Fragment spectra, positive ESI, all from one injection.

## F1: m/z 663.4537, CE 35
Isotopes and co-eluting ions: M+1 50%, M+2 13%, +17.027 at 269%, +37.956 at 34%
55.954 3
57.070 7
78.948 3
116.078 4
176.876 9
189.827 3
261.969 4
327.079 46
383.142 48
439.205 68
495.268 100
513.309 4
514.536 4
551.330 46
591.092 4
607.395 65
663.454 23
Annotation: No confident match or formula. Observed at 19.9 min.

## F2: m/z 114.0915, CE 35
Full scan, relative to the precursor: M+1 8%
55.018 2 C3H3O+ (C3H9N lost)
55.054 6 C4H7+ (C2H5NO lost)
67.055 4 C5H7+ (CH5NO lost)
69.070 12 C5H9+ (CH3NO lost)
70.065 1 C4H8N+ (C2H4O lost)
72.081 2 C4H10N+ (C2H2O lost)
79.055 13 C6H7+ (H2O + NH3 lost)
86.097 2 C5H12N+ (CO lost)
96.081 8 C6H10N+ (H2O lost)
97.065 3 C6H9O+ (NH3 lost)
114.092 100 C6H12NO+ (precursor)
Annotation: Ion formula C6H12NO+; adduct and structure open. (p = 1.00). Observed at 19.9 min.

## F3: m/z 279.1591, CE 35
57.070 31 C4H9+
57.974 3
59.050 55 C3H7O+
60.053 6
66.984 3
71.086 13 C5H11+
72.089 6
85.102 8 C6H13+
103.076 32 C5H11O2+
104.079 6
121.086 9 C5H13O3+
149.024 100 C8H5O3+
173.052 5
201.047 10
219.058 20
221.851 3
244.134 4
Annotation: Ion formula C16H23O4+; adduct and structure open. Likely class: Benzene and substituted derivatives. (p = 0.99). Observed at 19.9 min.
Structure candidates for C16H22O4 [M+H]+, most likely first: Octyl hydrogen phthalate, CCCCCCCCOC(=O)c1ccccc1C(=O)O 0.16 | Diisobutyl phthalate, CC(C)COC(=O)c1ccccc1C(=O)OCC(C)C 0.06 | Dibutyl phthalate, CCCCOC(=O)c1ccccc1C(=O)OCCCC 0.05 | something else 0.73

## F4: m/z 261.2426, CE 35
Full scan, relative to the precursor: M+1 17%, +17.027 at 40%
57.070 34 C4H9+
58.989 3
59.050 100 C3H7O+
71.086 26 C5H11+
71.923 3
85.102 18 C6H13+
103.076 30 C5H11O2+
112.896 31
160.901 3
Annotation: C15H33O3+; most likely C15H32O3 as [M+H]+. No structure assigned. Likely class: Organooxygen compounds. (p = 0.97). Observed at 19.9 min.
Structure candidates for C15H32O3 [M+H]+, most likely first: 1-[2-(2-methoxyethoxy)ethoxy]decane, CCCCCCCCCCOCCOCCOC 0.45 | something else 0.55

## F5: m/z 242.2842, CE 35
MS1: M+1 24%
57.070 6 C4H9+ from *CCCC
94.930 29
100.112 18 C6H14N+
112.896 11
142.159 34 C9H20N+
182.042 8
186.223 8 C12H28N+ (C4H8 lost)
189.868 6
195.189 8
242.285 100 C16H36N+ (precursor)
Annotation: C16H36N, seen as [M]+; assigned to Tetrabutylammonium, CCCC[N+](CCCC)(CCCC)CCCC. Likely class: Organonitrogen compounds. (p = 0.91). Observed at 19.9 min.
Structure candidates for C16H36N [M]+, most likely first: Tetrabutylammonium, CCCC[N+](CCCC)(CCCC)CCCC 0.91 | something else 0.09

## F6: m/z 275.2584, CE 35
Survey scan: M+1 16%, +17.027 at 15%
50.976 1
57.070 30 C4H9+
59.050 100 C3H7O+
68.910 1
69.070 7 C5H9+
71.086 63 C5H11+
83.086 3
85.102 51 C6H13+
99.118 2
100.076 2
117.091 4 C6H13O2+
135.102 2
Annotation: C16H35O3+; most likely C16H34O3 as [M+H]+. No structure assigned. (p = 0.99). Observed at 19.9 min.
Structure candidates for C16H34O3 [M+H]+, most likely first: 1-(1-decoxypropan-2-yloxy)propan-2-ol, CCCCCCCCCCOCC(C)OCC(C)O 0.11 | CC(C)CCCC(C)CCOCC(C)OCC(C)O (in silico) 0.08 | something else 0.81

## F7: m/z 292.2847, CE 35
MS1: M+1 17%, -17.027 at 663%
50.905 1
57.034 4
57.070 46 C4H9+
59.050 100 C3H7O+
67.032 2
69.070 3
71.086 45 C5H11+
83.086 2
85.102 41 C6H13+
99.117 3
114.894 2
117.092 15 C6H13O2+
135.102 10 C6H15O3+
141.164 2
176.922 2
217.917 2
245.065 1
Annotation: C16H38NO3+; most likely C16H34O3 as [M+NH4]+. No structure assigned. (p = 0.95). Observed at 20.0 min.

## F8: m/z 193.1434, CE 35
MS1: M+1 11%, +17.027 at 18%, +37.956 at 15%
57.034 5 C3H5O+
59.050 100 C3H7O+
140.151 4
175.066 4
Annotation: Ion formula C9H21O4+; adduct and structure open. (p = 0.95). Observed at 19.9 min.
Structure candidates for C9H20O4 [M+H]+, most likely first: 2-[2-(2-hydroxypropoxy)propoxy]propan-1-ol, CC(O)COC(C)COC(C)CO 0.30 | 3-[3-(3-hydroxypropoxy)propoxy]propan-1-ol, OCCCOCCCOCCCO 0.09 | CC(CO)OCCCOCCCO (in silico) 0.03 | something else 0.58

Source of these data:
Organism or sample type: Vibrio cholerae
Instrument: Thermo Fusion Orbitrap
Material: bacterial cells
Method: hilic pos
Strain: N16961 background
Run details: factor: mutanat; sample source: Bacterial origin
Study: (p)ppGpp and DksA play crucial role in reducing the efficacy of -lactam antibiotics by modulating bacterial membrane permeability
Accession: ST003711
